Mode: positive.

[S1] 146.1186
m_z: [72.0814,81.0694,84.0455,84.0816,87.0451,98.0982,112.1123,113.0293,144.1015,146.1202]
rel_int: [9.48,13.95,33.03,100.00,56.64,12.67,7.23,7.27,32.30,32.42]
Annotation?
The ion is C7H16NO2+. (p = 0.95). Elutes at 0.2 min.
Peak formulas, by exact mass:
- m/z 72.0814 C4H10N+ (C3H6O2 lost)
- m/z 81.0694 C6H9+ (CH7NO2 lost)
- m/z 84.0455 C4H6NO+ (C3H10O lost)
- m/z 84.0816 C5H10N+ (C2H6O2 lost)
- m/z 87.0451 C4H7O2+ (C3H9N lost)

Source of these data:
Source given for the study: Homo sapiens
Mass spectrometer: maXis
Sample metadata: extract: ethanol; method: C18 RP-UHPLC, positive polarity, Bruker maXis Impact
Data set: CIAO C18-LC-MS/MS Positive Polarity
